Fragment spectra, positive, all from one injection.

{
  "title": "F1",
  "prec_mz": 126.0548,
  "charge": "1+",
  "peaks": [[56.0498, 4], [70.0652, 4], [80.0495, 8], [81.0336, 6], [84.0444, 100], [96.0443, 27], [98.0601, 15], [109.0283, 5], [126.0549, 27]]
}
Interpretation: Ion formula C6H8NO2+; adduct and structure open. Possibly formed in the source. (p = 1.00). It comes off at 1.9 min.
Peak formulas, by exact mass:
- 126.0549 = C6H8NO2+ (precursor)
- 109.0283 = C6H5O2+ loss of NH3
- 98.0601 = C5H8NO+ loss of CO
- 96.0443 = C5H6NO+ loss of CH2O
- 84.0444 = C4H6NO+ loss of C2H2O
- 81.0336 = C5H5O+ loss of CH3NO
- 80.0495 = C5H6N+ loss of CH2O2
- 70.0652 = C4H8N+ loss of C2O2
- 56.0498 = C3H6N+ loss of C3H2O2

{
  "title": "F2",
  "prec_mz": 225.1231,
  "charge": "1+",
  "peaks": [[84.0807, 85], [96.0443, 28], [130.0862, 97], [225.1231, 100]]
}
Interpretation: Ion formula C11H17N2O3+; adduct and structure open. Likely class: Carboxylic acids and derivatives. (p = 1.00). It comes off at 1.9 min.
Possible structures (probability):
- 2-amino-6-(3-hydroxypyridin-1-ium-1-yl)hexanoic acid, NC(CCCC[n+]1cccc(O)c1)C(=O)O as [M]+, p=0.30
- NC(CCCCn1ccc(=O)cc1)C(=O)O as [M+H]+ (in silico), p=0.04
- other, p=0.66
Peak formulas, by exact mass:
- 225.1231 = C11H17N2O3+ (precursor)
- 130.0862 = C6H12NO2+ loss of C5H5NO
- 96.0443 = C5H6NO+ loss of C6H11NO2
- 84.0807 = C5H10N+ loss of C6H7NO3

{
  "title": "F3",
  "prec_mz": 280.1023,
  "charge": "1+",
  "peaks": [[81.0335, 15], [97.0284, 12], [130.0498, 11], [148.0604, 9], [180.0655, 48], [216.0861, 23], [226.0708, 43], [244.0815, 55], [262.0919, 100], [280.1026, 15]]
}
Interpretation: C10H18NO8+; most likely C10H17NO8 as [M+H]+. No structure assigned. Likely class: Carboxylic acids and derivatives. (p = 0.97). It comes off at 1.9 min.
Possible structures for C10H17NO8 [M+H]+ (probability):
- O=C(O)CCC(NCC1(O)OCC(O)C1O)C(=O)O (in silico), p=0.07
- O=C(O)CCC(NCC(=O)C(O)C(O)CO)C(=O)O (in silico), p=0.04
- NC(CCC(=O)O)C(=O)OCC1OC(O)C(O)C1O, p=0.04
- other, p=0.85
Peak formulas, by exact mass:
- 280.1026 = C10H18NO8+ (precursor)
- 262.0919 = C10H16NO7+ loss of H2O
- 244.0815 = C10H14NO6+ loss of 2 H2O
- 226.0708 = C10H12NO5+ loss of 3 H2O
- 216.0861 = C9H14NO5+ loss of CH2O2 + H2O
- 180.0655 = C9H10NO3+ loss of CH8O5
- 148.0604 = C5H10NO4+ loss of C5H8O4
- 130.0498 = C5H8NO3+ loss of C5H10O5
- 97.0284 = C5H5O2+ loss of C5H13NO6
- 81.0335 = C5H5O+ loss of C5H13NO7

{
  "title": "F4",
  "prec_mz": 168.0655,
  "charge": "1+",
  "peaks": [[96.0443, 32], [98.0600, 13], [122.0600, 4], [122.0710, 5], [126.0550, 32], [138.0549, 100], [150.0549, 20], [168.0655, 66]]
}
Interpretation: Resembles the [M+H-2H2O]+ spectrum of N-acetylglucosamine (CC(=O)NC1C(O)OC(CO)C(O)C1O, m/z 186.0761); the precursor differs by -H2O. Ion formula C8H10NO3+. The link is tentative. It comes off at 1.9 min.
Peak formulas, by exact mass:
- 168.0655 = C8H10NO3+ (precursor)
- 150.0549 = C8H8NO2+ loss of H2O
- 138.0549 = C7H8NO2+ loss of CH2O
- 126.0550 = C6H8NO2+ loss of C2H2O
- 98.0600 = C5H8NO+ loss of C3H2O2
- 96.0443 = C5H6NO+ loss of C3H4O2

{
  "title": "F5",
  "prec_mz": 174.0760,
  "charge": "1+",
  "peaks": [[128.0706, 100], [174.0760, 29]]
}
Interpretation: Ion formula C7H12NO4+; adduct and structure open. (p = 0.99). It comes off at 1.9 min.
Peak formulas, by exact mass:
- 174.0760 = C7H12NO4+ (precursor)
- 128.0706 = C6H10NO2+ loss of CH2O2

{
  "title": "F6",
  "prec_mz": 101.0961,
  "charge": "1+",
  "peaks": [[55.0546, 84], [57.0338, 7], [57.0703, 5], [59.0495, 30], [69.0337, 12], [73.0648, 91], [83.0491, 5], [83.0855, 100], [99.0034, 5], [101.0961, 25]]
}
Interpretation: C6H13O+; most likely C6H12O as [M+H]+. No structure assigned. (p = 0.79). It comes off at 1.9 min.
Peak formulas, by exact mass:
- 101.0961 = C6H13O+ (precursor)
- 83.0855 = C6H11+ loss of H2O
- 73.0648 = C4H9O+ loss of C2H4
- 59.0495 = C3H7O+ loss of C3H6
- 57.0703 = C4H9+ loss of C2H4O
- 57.0338 = C3H5O+ loss of C3H8
- 55.0546 = C4H7+ loss of C2H6O

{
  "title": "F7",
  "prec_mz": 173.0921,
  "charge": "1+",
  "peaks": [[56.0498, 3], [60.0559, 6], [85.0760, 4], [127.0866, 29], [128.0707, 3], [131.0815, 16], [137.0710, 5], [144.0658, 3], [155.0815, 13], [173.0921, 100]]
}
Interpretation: C7H13N2O3+; most likely C7H12N2O3 as [M+H]+. No structure assigned. Likely class: Carboxylic acids and derivatives. (p = 0.84). It comes off at 2.0 min.
Peak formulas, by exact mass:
- 173.0921 = C7H13N2O3+ (precursor)
- 155.0815 = C7H11N2O2+ loss of H2O
- 144.0658 = C6H10NO3+ loss of CH3N
- 137.0710 = C7H9N2O+ loss of 2 H2O
- 131.0815 = C5H11N2O2+ loss of C2H2O
- 128.0707 = C6H10NO2+ loss of CH3NO
- 127.0866 = C6H11N2O+ loss of CH2O2
- 85.0760 = C4H9N2+ loss of C3H4O3
- 56.0498 = C3H6N+ loss of C4H7NO3

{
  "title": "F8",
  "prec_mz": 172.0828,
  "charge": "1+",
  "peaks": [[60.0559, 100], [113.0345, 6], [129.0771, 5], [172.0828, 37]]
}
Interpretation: C5H10N5O2+; most likely C5H9N5O2 as [M+H]+. No structure assigned. (p = 0.93). It comes off at 2.0 min.
Peak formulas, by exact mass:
- 172.0828 = C5H10N5O2+ (precursor)
- 129.0771 = C4H9N4O+ loss of HNCO
- 113.0345 = C4H5N2O2+ loss of CH5N3

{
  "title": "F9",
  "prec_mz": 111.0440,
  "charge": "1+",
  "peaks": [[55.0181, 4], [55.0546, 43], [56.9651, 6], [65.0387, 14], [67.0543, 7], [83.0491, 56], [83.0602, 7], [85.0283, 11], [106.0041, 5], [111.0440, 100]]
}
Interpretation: C6H7O2+; most likely C6H6O2 as [M+H]+. No structure assigned. (p = 0.91). It comes off at 2.0 min.
Possible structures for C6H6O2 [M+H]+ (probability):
- 2-Furanacetaldehyde, O=CCc1ccco1, p=0.31
- Hydroquinone, Oc1ccc(O)cc1, p=0.05
- Resorcinol, Oc1cccc(O)c1, p=0.04
- 2-(furan-3-yl)acetaldehyde, O=CCc1ccoc1, p=0.03
- other, p=0.57
Peak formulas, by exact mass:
- 111.0440 = C6H7O2+ (precursor)
- 85.0283 = C4H5O2+ loss of C2H2
- 83.0491 = C5H7O+ loss of CO
- 67.0543 = C5H7+ loss of CO2
- 65.0387 = C5H5+ loss of CH2O2
- 55.0546 = C4H7+ loss of C2O2
- 55.0181 = C3H3O+ loss of C3H4O

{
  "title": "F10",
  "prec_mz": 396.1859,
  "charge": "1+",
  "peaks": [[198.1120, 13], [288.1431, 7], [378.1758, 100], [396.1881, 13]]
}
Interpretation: Best formula C16H29NO10 as [M+H]+; not identified further. It comes off at 2.0 min.
Peak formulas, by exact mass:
- 396.1881 = C16H30NO10+ (precursor)
- 378.1758 = C16H28NO9+ loss of H2O
- 288.1431 = C13H22NO6+ loss of C3H8O4
- 198.1120 = C10H16NO3+ loss of C6H14O7

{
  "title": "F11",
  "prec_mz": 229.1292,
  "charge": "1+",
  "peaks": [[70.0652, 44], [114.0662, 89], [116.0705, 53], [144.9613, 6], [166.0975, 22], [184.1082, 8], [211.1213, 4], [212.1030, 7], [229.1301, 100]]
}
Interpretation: [M+H]+ of N(delta)-(5-Methyl-4-oxo-2-imidazolin-2-yl)ornithine (C9H16N4O3); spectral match. CC1N=C(NCCCC(N)C(=O)O)NC1=O The spectrum does not separate it from Cc1[nH]c(NCCCC(N)C(=O)O)nc1O. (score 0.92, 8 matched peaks). It comes off at 2.0 min.
Peak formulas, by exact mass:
- 229.1301 = C9H17N4O3+ (precursor)
- 212.1030 = C9H14N3O3+ loss of NH3
- 184.1082 = C8H14N3O2+ loss of CH3NO
- 166.0975 = C8H12N3O+ loss of CH5NO2
- 116.0705 = C5H10NO2+ loss of C4H7N3O
- 114.0662 = C4H8N3O+ loss of C5H9NO2
- 70.0652 = C4H8N+ loss of C5H9N3O3

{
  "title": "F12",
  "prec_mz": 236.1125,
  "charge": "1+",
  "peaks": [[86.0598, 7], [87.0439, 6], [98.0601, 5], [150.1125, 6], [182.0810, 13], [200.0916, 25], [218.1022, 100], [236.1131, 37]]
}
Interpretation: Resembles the [M+H]+ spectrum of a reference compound (O=CC(NCC(O)CO)C(O)C(O)C(O)CO, m/z 254.1234); the precursor differs by -H2O. Ion formula C9H18NO6+. Treat the relationship as a lead only. It comes off at 2.0 min.
Peak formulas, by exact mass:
- 236.1131 = C9H18NO6+ (precursor)
- 218.1022 = C9H16NO5+ loss of H2O
- 200.0916 = C9H14NO4+ loss of 2 H2O
- 182.0810 = C9H12NO3+ loss of 3 H2O
- 98.0601 = C5H8NO+ loss of C4H10O5
- 86.0598 = C4H8NO+ loss of C5H10O5

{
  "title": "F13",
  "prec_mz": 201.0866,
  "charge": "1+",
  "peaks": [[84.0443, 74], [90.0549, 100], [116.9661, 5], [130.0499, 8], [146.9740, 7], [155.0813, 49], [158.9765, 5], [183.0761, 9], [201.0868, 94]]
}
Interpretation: Ion formula C8H13N2O4+; adduct and structure open. Likely class: Carboxylic acids and derivatives. (p = 1.00). It comes off at 2.0 min.
Peak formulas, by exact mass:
- 201.0868 = C8H13N2O4+ (precursor)
- 183.0761 = C8H11N2O3+ loss of H2O
- 155.0813 = C7H11N2O2+ loss of CH2O2
- 130.0499 = C5H8NO3+ loss of C3H5NO
- 90.0549 = C3H8NO2+ loss of C5H5NO2
- 84.0443 = C4H6NO+ loss of C4H7NO3

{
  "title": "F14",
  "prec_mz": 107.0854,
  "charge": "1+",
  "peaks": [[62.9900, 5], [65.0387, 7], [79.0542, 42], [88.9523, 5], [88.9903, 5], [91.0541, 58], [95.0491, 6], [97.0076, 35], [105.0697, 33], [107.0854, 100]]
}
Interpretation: Ion formula C8H11+; adduct and structure open. (p = 1.00). It comes off at 2.0 min.
Possible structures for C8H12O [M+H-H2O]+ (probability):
- 2,5-dimethylcyclohexa-2,4-dien-1-ol, CC1=CC=C(C)C(O)C1, p=0.07
- 1,5-dimethylcyclohexa-2,4-dien-1-ol, CC1=CC=CC(C)(O)C1, p=0.06
- 1,4-dimethylcyclohexa-2,4-dien-1-ol, CC1=CCC(C)(O)C=C1, p=0.05
- other, p=0.82
Peak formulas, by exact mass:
- 107.0854 = C8H11+ (precursor)
- 91.0541 = C7H7+ loss of CH4
- 79.0542 = C6H7+ loss of C2H4
- 65.0387 = C5H5+ loss of C3H6

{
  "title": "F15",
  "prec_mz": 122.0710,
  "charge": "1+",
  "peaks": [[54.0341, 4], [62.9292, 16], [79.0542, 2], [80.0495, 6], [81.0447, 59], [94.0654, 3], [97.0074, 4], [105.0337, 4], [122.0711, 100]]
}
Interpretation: Ion formula C6H8N3+; adduct and structure open. (p = 1.00). It comes off at 2.1 min.
Peak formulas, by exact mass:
- 122.0711 = C6H8N3+ (precursor)
- 81.0447 = C4H5N2+ loss of C2H3N
- 80.0495 = C5H6N+ loss of CH2N2
- 54.0341 = C3H4N+ loss of C3H4N2

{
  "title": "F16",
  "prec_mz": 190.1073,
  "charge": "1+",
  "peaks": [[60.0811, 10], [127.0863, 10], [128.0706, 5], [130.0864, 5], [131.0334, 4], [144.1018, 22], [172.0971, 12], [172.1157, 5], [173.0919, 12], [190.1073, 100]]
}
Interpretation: Ion formula C8H16NO4+; adduct and structure open. (p = 1.00). It comes off at 2.1 min.
Peak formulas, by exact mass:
- 190.1073 = C8H16NO4+ (precursor)
- 172.0971 = C8H14NO3+ loss of H2O
- 144.1018 = C7H14NO2+ loss of CH2O2
- 131.0334 = C5H7O4+ loss of C3H9N
- 130.0864 = C6H12NO2+ loss of C2H4O2
- 128.0706 = C6H10NO2+ loss of C2H6O2
- 60.0811 = C3H10N+ loss of C5H6O4

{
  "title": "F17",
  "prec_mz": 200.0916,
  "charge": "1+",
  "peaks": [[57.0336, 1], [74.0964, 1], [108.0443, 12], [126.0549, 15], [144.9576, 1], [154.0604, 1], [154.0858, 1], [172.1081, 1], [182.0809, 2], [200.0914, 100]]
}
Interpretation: Ion formula C9H14NO4+; adduct and structure open. (p = 0.99). It comes off at 2.1 min.
Peak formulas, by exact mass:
- 200.0914 = C9H14NO4+ (precursor)
- 182.0809 = C9H12NO3+ loss of H2O
- 154.0858 = C8H12NO2+ loss of CH2O2
- 126.0549 = C6H8NO2+ loss of C3H6O2
- 108.0443 = C6H6NO+ loss of C3H8O3
- 57.0336 = C3H5O+ loss of C6H9NO3

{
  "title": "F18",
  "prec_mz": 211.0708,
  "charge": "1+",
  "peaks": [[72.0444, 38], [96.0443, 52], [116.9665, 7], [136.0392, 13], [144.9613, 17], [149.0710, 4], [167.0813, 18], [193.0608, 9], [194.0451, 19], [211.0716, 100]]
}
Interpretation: Ion formula C9H11N2O4+; adduct and structure open. (p = 0.99). It comes off at 2.1 min.
Peak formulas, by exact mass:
- 211.0716 = C9H11N2O4+ (precursor)
- 194.0451 = C9H8NO4+ loss of NH3
- 193.0608 = C9H9N2O3+ loss of H2O
- 167.0813 = C8H11N2O2+ loss of CO2
- 149.0710 = C8H9N2O+ loss of CH2O3
- 136.0392 = C7H6NO2+ loss of C2H5NO2
- 96.0443 = C5H6NO+ loss of C4H5NO3
- 72.0444 = C3H6NO+ loss of C6H5NO3

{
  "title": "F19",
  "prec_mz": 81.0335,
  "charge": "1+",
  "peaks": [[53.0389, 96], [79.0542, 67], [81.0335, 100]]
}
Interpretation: Ion formula C5H5O+; adduct and structure open. (p = 0.97). It comes off at 2.1 min.
Peak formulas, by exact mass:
- 81.0335 = C5H5O+ (precursor)
- 53.0389 = C4H5+ loss of CO

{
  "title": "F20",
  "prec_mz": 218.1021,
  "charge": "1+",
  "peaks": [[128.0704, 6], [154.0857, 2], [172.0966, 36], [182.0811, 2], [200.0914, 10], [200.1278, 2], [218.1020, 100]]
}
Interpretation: C9H16NO5+; most likely C9H15NO5 as [M+H]+. No structure assigned. Likely class: Carboxylic acids and derivatives. (p = 0.72). It comes off at 2.1 min.
Possible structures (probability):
- CC(C(=O)O)N1CC(O)C(O)C(O)C1CO as [M+H-H2O]+, p=0.07
- O=C(O)C1CCC(O)C2C(O)C(O)CN12 as [M+H]+, p=0.06
- other, p=0.87
Peak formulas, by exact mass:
- 218.1020 = C9H16NO5+ (precursor)
- 200.0914 = C9H14NO4+ loss of H2O
- 182.0811 = C9H12NO3+ loss of 2 H2O
- 172.0966 = C8H14NO3+ loss of CH2O2
- 154.0857 = C8H12NO2+ loss of CH2O2 + H2O
- 128.0704 = C6H10NO2+ loss of C3H6O3

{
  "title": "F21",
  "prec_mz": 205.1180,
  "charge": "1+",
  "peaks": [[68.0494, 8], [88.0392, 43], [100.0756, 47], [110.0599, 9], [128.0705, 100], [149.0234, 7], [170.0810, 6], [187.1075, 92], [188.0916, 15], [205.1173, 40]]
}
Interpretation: Ion formula C8H17N2O4+; adduct and structure open. Likely class: Carboxylic acids and derivatives. (p = 1.00). It comes off at 2.1 min.
Possible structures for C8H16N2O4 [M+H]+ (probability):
- CC(CC(N)=O)NC(C(=O)O)C(C)O, p=0.10
- other, p=0.90
Peak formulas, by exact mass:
- 205.1173 = C8H17N2O4+ (precursor)
- 188.0916 = C8H14NO4+ loss of NH3
- 187.1075 = C8H15N2O3+ loss of H2O
- 170.0810 = C8H12NO3+ loss of H2O + NH3
- 128.0705 = C6H10NO2+ loss of C2H7NO2
- 110.0599 = C6H8NO+ loss of C2H9NO3
- 100.0756 = C5H10NO+ loss of C3H7NO3
- 88.0392 = C3H6NO2+ loss of C5H11NO2
- 68.0494 = C4H6N+ loss of C4H11NO4

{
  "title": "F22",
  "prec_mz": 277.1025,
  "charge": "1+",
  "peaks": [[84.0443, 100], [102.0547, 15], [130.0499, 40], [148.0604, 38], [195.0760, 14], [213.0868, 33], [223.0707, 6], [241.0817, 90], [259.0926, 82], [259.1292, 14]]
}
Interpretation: C10H17N2O7+; most likely C10H16N2O7 as [M+H]+. No structure assigned. Likely class: Carboxylic acids and derivatives. (p = 0.92). It comes off at 2.1 min.
Possible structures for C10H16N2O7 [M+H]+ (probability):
- Glu-glu, NC(CCC(=O)O)C(=O)NC(CCC(=O)O)C(=O)O, p=0.19
- .gamma.-Glutamyl-L-glutamic Acid, NC(CCC(=O)NC(CCC(=O)O)C(=O)O)C(=O)O, p=0.04
- other, p=0.77
Peak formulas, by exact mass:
- 259.0926 = C10H15N2O6+ loss of H2O
- 241.0817 = C10H13N2O5+ loss of 2 H2O
- 223.0707 = C10H11N2O4+ loss of 3 H2O
- 213.0868 = C9H13N2O4+ loss of CH2O2 + H2O
- 195.0760 = C9H11N2O3+ loss of CH6O4
- 148.0604 = C5H10NO4+ loss of C5H7NO3
- 130.0499 = C5H8NO3+ loss of C5H9NO4
- 102.0547 = C4H8NO2+ loss of C6H9NO5
- 84.0443 = C4H6NO+ loss of C6H11NO6

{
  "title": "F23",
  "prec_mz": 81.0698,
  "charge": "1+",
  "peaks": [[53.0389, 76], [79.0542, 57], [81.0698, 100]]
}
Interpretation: Ion formula C6H9+; adduct and structure open. (p = 0.99). It comes off at 2.1 min.
Peak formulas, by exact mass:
- 81.0698 = C6H9+ (precursor)
- 53.0389 = C4H5+ loss of C2H4

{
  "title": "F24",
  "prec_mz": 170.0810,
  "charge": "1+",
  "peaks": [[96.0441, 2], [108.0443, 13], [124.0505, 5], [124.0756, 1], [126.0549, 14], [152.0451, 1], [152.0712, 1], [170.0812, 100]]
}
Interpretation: Ion formula C8H12NO3+; adduct and structure open. (p = 1.00). It comes off at 2.2 min.
Possible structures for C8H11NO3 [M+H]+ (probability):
- 1-(2-hydroxyethyl)-2-(hydroxymethyl)pyridin-4-one, O=c1ccn(CCO)c(CO)c1, p=0.10
- other, p=0.90
Peak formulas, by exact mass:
- 170.0812 = C8H12NO3+ (precursor)
- 152.0712 = C8H10NO2+ loss of H2O
- 126.0549 = C6H8NO2+ loss of C2H4O
- 124.0756 = C7H10NO+ loss of CH2O2
- 108.0443 = C6H6NO+ loss of C2H6O2
- 96.0441 = C5H6NO+ loss of C3H6O2

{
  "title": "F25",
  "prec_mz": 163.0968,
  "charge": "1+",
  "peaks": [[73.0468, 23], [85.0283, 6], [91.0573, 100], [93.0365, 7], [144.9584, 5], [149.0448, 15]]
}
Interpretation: No confident match or formula. It comes off at 2.2 min.

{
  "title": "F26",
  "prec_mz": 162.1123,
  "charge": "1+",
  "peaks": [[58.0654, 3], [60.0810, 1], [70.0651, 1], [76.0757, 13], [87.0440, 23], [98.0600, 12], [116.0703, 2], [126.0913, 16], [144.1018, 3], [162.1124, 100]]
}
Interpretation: Ion formula C7H16NO3+; adduct and structure open. (p = 1.00). It comes off at 2.2 min.
Peak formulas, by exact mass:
- 162.1124 = C7H16NO3+ (precursor)
- 144.1018 = C7H14NO2+ loss of H2O
- 126.0913 = C7H12NO+ loss of 2 H2O
- 116.0703 = C5H10NO2+ loss of C2H6O
- 98.0600 = C5H8NO+ loss of C2H8O2
- 87.0440 = C4H7O2+ loss of C3H9NO
- 76.0757 = C3H10NO+ loss of C4H6O2
- 70.0651 = C4H8N+ loss of C3H8O3
- 60.0810 = C3H10N+ loss of C4H6O3
- 58.0654 = C3H8N+ loss of C4H8O3

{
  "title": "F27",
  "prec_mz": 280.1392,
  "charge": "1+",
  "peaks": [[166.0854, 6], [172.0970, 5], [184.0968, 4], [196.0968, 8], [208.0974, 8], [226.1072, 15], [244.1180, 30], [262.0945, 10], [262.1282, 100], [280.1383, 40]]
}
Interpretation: C11H22NO7+; most likely C11H21NO7 as [M+H]+. No structure assigned. (p = 0.91). It comes off at 2.2 min.
Possible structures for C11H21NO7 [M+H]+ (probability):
- CC(C)C(NCC(=O)C(O)C(O)C(O)CO)C(=O)O, p=0.10
- N-(1-Deoxy-1-fructosyl)valine, CC(C)C(NCC1(O)OC(CO)C(O)C1O)C(=O)O, p=0.08
- N-(1-deoxy-fructopyranos-1-yl)-valine betaine, CC(C)C(NCC1(O)OCC(O)C(O)C1O)C(=O)O, p=0.08
- other, p=0.74
Peak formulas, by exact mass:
- 280.1383 = C11H22NO7+ (precursor)
- 262.1282 = C11H20NO6+ loss of H2O
- 244.1180 = C11H18NO5+ loss of 2 H2O
- 226.1072 = C11H16NO4+ loss of 3 H2O
- 208.0974 = C11H14NO3+ loss of H8O4
- 196.0968 = C10H14NO3+ loss of CH8O4
- 184.0968 = C9H14NO3+ loss of C2H8O4
- 172.0970 = C8H14NO3+ loss of C3H8O4
- 166.0854 = C9H12NO2+ loss of C2H10O5

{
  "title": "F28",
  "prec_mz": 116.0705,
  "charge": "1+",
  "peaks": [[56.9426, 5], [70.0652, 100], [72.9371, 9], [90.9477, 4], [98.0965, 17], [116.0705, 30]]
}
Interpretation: Ion formula C5H10NO2+; adduct and structure open. Likely class: Carboxylic acids and derivatives. (p = 1.00). It comes off at 2.2 min.
Possible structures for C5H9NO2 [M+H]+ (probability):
- Proline, O=C(O)C1CCCN1, p=0.40
- other, p=0.60
Peak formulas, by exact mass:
- 116.0705 = C5H10NO2+ (precursor)
- 70.0652 = C4H8N+ loss of CH2O2

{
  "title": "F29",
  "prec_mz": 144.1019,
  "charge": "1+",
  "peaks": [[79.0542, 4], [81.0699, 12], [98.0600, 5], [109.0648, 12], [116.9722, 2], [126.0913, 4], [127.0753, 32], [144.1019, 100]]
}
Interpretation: Ion formula C7H14NO2+; adduct and structure open. (p = 0.97). It comes off at 2.2 min.
Peak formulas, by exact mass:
- 144.1019 = C7H14NO2+ (precursor)
- 127.0753 = C7H11O2+ loss of NH3
- 126.0913 = C7H12NO+ loss of H2O
- 109.0648 = C7H9O+ loss of H2O + NH3
- 98.0600 = C5H8NO+ loss of C2H6O
- 81.0699 = C6H9+ loss of CH5NO2
- 79.0542 = C6H7+ loss of CH7NO2

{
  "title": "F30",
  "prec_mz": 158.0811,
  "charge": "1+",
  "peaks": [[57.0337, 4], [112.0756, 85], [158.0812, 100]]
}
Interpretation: Ion formula C7H12NO3+; adduct and structure open. (p = 1.00). It comes off at 2.2 min.
Peak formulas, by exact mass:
- 158.0812 = C7H12NO3+ (precursor)
- 112.0756 = C6H10NO+ loss of CH2O2
- 57.0337 = C3H5O+ loss of C4H7NO2

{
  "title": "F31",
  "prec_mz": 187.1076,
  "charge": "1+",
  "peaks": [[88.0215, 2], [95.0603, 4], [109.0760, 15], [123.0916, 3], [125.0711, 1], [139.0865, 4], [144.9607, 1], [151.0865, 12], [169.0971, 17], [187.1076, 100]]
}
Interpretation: C8H15N2O3+; most likely C8H14N2O3 as [M+H]+. No structure assigned. Likely class: Azoles. (p = 0.92). It comes off at 2.2 min.
Peak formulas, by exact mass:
- 187.1076 = C8H15N2O3+ (precursor)
- 169.0971 = C8H13N2O2+ loss of H2O
- 151.0865 = C8H11N2O+ loss of 2 H2O
- 139.0865 = C7H11N2O+ loss of CH4O2
- 125.0711 = C6H9N2O+ loss of C2H6O2
- 123.0916 = C7H11N2+ loss of CH2O2 + H2O
- 109.0760 = C6H9N2+ loss of C2H6O3
- 95.0603 = C5H7N2+ loss of C3H8O3

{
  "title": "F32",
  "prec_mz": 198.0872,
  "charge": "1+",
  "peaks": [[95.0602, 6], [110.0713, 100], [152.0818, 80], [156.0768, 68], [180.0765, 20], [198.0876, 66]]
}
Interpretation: C8H11N3O3, seen as [M+H]+. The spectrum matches N-Acetylhistidine, CC(=O)NC(Cc1cnc[nH]1)C(=O)O (MSI level 2). Class: Organic acids and derivatives > Carboxylic acids and derivatives. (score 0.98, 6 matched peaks). It comes off at 2.2 min.
Peak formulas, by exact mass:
- 198.0876 = C8H12N3O3+ (precursor)
- 180.0765 = C8H10N3O2+ loss of H2O
- 156.0768 = C6H10N3O2+ loss of C2H2O
- 152.0818 = C7H10N3O+ loss of CH2O2
- 110.0713 = C5H8N3+ histidine immonium
- 95.0602 = C5H7N2+ loss of C3H5NO3

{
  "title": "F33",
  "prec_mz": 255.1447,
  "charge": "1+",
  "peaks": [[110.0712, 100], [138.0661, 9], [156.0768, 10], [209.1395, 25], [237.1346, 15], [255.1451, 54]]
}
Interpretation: Tentative: histidyl-dl-valine (C11H18N4O3, [M+H]+), CC(C)C(NC(=O)C(N)Cc1c[nH]cn1)C(=O)O, or a close isomer. Compound class: Carboxylic acids and derivatives. It comes off at 2.3 min.
Peak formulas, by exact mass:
- 255.1451 = C11H19N4O3+ (precursor)
- 237.1346 = C11H17N4O2+ loss of H2O
- 209.1395 = C10H17N4O+ loss of CH2O2
- 156.0768 = C6H10N3O2+ loss of C5H9NO
- 138.0661 = C6H8N3O+ loss of C5H11NO2
- 110.0712 = C5H8N3+ loss of C6H11NO3

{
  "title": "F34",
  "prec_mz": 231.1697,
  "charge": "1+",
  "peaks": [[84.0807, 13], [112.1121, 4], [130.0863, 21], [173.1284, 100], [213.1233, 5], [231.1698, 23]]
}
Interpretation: C11H23N2O3+; most likely C11H22N2O3 as [M+H]+. No structure assigned. (p = 0.97). It comes off at 2.3 min.
Possible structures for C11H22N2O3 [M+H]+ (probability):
- CC(=O)CC(C)NCCCCC(N)C(=O)O, p=0.21
- CC(=O)CC(C)NC(CCCCN)C(=O)O, p=0.20
- other, p=0.59
Peak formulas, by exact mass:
- 231.1698 = C11H23N2O3+ (precursor)
- 173.1284 = C8H17N2O2+ loss of C3H6O
- 130.0863 = C6H12NO2+ loss of C5H11NO
- 112.1121 = C7H14N+ loss of C4H9NO3
- 84.0807 = C5H10N+ loss of C6H13NO3

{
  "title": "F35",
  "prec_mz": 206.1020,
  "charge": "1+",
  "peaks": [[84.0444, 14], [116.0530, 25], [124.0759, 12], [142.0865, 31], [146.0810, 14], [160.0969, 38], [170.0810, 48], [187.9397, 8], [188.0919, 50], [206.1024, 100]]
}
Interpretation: C8H16NO5+; most likely C8H15NO5 as [M+H]+. No structure assigned. Likely class: Carboxylic acids and derivatives. (p = 0.98). It comes off at 2.3 min.
Peak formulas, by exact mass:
- 206.1024 = C8H16NO5+ (precursor)
- 188.0919 = C8H14NO4+ loss of H2O
- 170.0810 = C8H12NO3+ loss of 2 H2O
- 160.0969 = C7H14NO3+ loss of CH2O2
- 146.0810 = C6H12NO3+ loss of C2H4O2
- 142.0865 = C7H12NO2+ loss of CH2O2 + H2O
- 124.0759 = C7H10NO+ loss of CH6O4
- 84.0444 = C4H6NO+ loss of C4H10O4

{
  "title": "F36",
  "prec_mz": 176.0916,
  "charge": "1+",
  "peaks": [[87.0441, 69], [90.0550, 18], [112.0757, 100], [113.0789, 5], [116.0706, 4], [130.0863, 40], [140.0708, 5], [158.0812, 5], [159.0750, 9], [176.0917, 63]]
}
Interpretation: Level 2: C7H13NO4 | [M+H]+ | CC(NCCCC(=O)O)C(=O)O. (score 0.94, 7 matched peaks). It comes off at 2.3 min.
Peak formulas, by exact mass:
- 176.0917 = C7H14NO4+ (precursor)
- 158.0812 = C7H12NO3+ loss of H2O
- 140.0708 = C7H10NO2+ loss of 2 H2O
- 130.0863 = C6H12NO2+ loss of CH2O2
- 112.0757 = C6H10NO+ loss of CH2O2 + H2O
- 90.0550 = C3H8NO2+ loss of C4H6O2
- 87.0441 = C4H7O2+ loss of C3H7NO2

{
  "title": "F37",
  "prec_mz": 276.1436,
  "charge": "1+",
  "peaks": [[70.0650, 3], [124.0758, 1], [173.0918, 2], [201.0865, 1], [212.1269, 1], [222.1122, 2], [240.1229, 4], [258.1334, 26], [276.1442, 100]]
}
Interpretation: C12H22NO6+; most likely C12H21NO6 as [M+H]+. No structure assigned. (p = 0.70). It comes off at 2.3 min.
Peak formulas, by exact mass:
- 276.1442 = C12H22NO6+ (precursor)
- 258.1334 = C12H20NO5+ loss of H2O
- 240.1229 = C12H18NO4+ loss of 2 H2O
- 222.1122 = C12H16NO3+ loss of 3 H2O
- 124.0758 = C7H10NO+ loss of C5H12O5
- 70.0650 = C4H8N+

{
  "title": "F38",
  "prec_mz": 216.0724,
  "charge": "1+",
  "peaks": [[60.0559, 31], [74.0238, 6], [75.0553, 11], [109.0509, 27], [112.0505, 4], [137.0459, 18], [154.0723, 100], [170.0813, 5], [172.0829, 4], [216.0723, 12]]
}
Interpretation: Ion formula probably C6H10N5O4+. (p = 0.55). It comes off at 2.3 min.
Peak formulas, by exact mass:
- 216.0723 = C6H10N5O4+ (precursor)
- 172.0829 = C5H10N5O2+ loss of CO2
- 154.0723 = C5H8N5O+ loss of CH2O3
- 137.0459 = C5H5N4O+ loss of CH5NO3
- 112.0505 = C4H6N3O+ loss of C2H4N2O3
- 109.0509 = C4H5N4+ loss of C2H5NO4
- 75.0553 = C2H7N2O+ loss of C4H3N3O3
- 74.0238 = C2H4NO2+ loss of C4H6N4O2

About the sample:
Organism: Homo sapiens
Preparation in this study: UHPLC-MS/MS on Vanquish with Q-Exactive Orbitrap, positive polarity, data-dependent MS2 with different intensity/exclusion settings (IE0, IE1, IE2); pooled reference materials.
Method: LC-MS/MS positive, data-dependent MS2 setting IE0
Material: stool
Extract: wet
Treatment: vegan diet
Data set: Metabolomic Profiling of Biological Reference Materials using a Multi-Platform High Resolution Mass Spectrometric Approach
